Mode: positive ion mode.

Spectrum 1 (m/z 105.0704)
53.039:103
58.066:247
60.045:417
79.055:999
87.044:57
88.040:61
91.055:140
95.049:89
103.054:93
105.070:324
Ion formula C8H9+; adduct and structure open. May be an in-source fragment. Confidence 0.92. Elutes at 0.2 min.
Peaks:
  105.070: precursor
  91.055: C7H7+ loss of CH2
  79.055: C6H7+ loss of C2H2
  53.039: C4H5+ loss of C4H4

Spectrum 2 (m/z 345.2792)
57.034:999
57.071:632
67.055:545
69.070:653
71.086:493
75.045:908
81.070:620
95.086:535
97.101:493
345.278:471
Ion formula probably C23H37O2+. Confidence 0.89. Elutes at 0.2 min.
Peaks:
  345.278: precursor
  97.101: C7H13+
  95.086: C7H11+
  81.070: C6H9+
  75.045: C3H7O2+
  71.086: C5H11+
  69.070: C5H9+
  67.055: C5H7+
  57.071: C4H9+
  57.034: C3H5O+

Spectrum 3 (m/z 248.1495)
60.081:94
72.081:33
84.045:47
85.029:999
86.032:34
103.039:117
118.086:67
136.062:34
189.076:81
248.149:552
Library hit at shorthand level: CAR 4:0;O | C11H21NO5 | [M+H]+. Compound class: acylcarnitine. Elutes at 0.5 min.
Peaks:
  248.149: precursor
  189.076: C8H13O5+ loss of C3H9N
  103.039: C4H7O3+
  85.029: C4H5O2+
  60.081: C3H10N+

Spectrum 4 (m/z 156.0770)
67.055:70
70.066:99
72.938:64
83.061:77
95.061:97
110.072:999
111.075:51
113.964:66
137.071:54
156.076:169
Likely formula C6H9N3O2 ([M+H]+, ion C6H10N3O2+). Confidence 0.91. Elutes at 0.5 min.
Peaks:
  156.076: precursor
  110.072: C5H8N3+ loss of CH2O2
  95.061: C5H7N2+ loss of CH3NO2
  83.061: C4H7N2+ loss of C2H3NO2
  70.066: C4H8N+ loss of C2H2N2O2
  67.055: C5H7+ loss of CH3N3O2
Possible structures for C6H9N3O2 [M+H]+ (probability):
  histidine, NC(Cc1c[nH]cn1)C(=O)O, p=0.38
  Cc1ncc(N)n1CC(=O)O (in silico), p=0.07
  3-Imidazolyl-alanine, NC(Cc1ncc[nH]1)C(=O)O, p=0.05
  something else, p=0.50

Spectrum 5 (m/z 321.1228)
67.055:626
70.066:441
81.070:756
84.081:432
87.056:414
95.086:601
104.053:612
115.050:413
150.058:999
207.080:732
Likely formula C11H20N4O5S ([M+H]+, ion C11H21N4O5S+). Confidence 0.99. Elutes at 0.5 min.
Peaks:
  207.080: C7H15N2O3S+
  150.058: C5H12NO2S+
  115.050: C4H7N2O2+
  104.053: C4H10NS+
  95.086: C7H11+
  87.056: C3H7N2O+
  84.081: C5H10N+
  81.070: C6H9+
  70.066: C4H8N+
  67.055: C5H7+
Possible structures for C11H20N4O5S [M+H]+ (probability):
  CSCCC(NC(=O)CNC(=O)CNC(=O)CN)C(=O)O (in silico), p=0.23
  something else, p=0.77

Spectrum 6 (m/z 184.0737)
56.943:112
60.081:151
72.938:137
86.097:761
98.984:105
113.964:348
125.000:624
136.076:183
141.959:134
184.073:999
Ion formula C7H15KNO2+; adduct and structure open. This ion alone may not settle the call. Confidence 0.98. Elutes at 0.6 min.
Peaks:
  184.073: precursor
  125.000: C4H6KO2+ loss of C3H9N
  98.984: C2H4KO2+ loss of C5H11N
  86.097: C5H12N+ loss of C2H3KO2
  60.081: C3H10N+

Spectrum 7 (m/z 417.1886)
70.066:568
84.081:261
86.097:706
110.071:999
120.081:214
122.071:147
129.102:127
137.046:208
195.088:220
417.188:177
Likely formula C19H24N6O5 ([M+H]+, ion C19H25N6O5+). Likely class: Polypeptides. Confidence 0.97. Elutes at 0.7 min.
Peaks:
  417.188: precursor
  195.088: C8H11N4O2+
  129.102: C6H13N2O+
  122.071: C6H8N3+
  120.081: C8H10N+
  110.071: C5H8N3+
  86.097: C5H12N+
  84.081: C5H10N+
  70.066: C4H8N+
Possible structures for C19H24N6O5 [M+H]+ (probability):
  NCC(=O)NCC(=O)NC(Cc1cnc[nH]1)C(=O)NC(Cc1ccccc1)C(=O)O (in silico), p=0.13
  NC(Cc1cnc[nH]1)C(=O)NCC(=O)NCC(=O)NC(Cc1ccccc1)C(=O)O (in silico), p=0.05
  something else, p=0.82

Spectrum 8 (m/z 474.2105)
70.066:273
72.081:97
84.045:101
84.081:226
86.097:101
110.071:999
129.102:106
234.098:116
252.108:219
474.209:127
Likely formula C21H27N7O6 ([M+H]+, ion C21H28N7O6+). Likely class: Polypeptides. Confidence 0.92. Elutes at 0.7 min.
Peaks:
  474.209: precursor
  129.102: C6H13N2O+
  110.071: C5H8N3+
  86.097: C5H12N+
  84.081: C5H10N+
  84.045: C4H6NO+
  72.081: C4H10N+
  70.066: C4H8N+
Possible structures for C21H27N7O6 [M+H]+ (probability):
  NCC(=O)NCC(=O)NC(Cc1cnc[nH]1)C(=O)NC(Cc1ccccc1)C(=O)NCC(=O)O (in silico), p=0.19
  something else, p=0.81

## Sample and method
Species: Mus musculus
Mass spectrometer: Q Exactive Plus
Preparation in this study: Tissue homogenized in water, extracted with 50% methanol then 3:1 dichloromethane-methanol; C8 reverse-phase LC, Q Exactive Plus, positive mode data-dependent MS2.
Sample metadata: time: 10 days of treatment; health: acute Chagas disease (T. cruzi infected); intestine segment position: C; treatment: carnitine; material: large intestine tissue
Data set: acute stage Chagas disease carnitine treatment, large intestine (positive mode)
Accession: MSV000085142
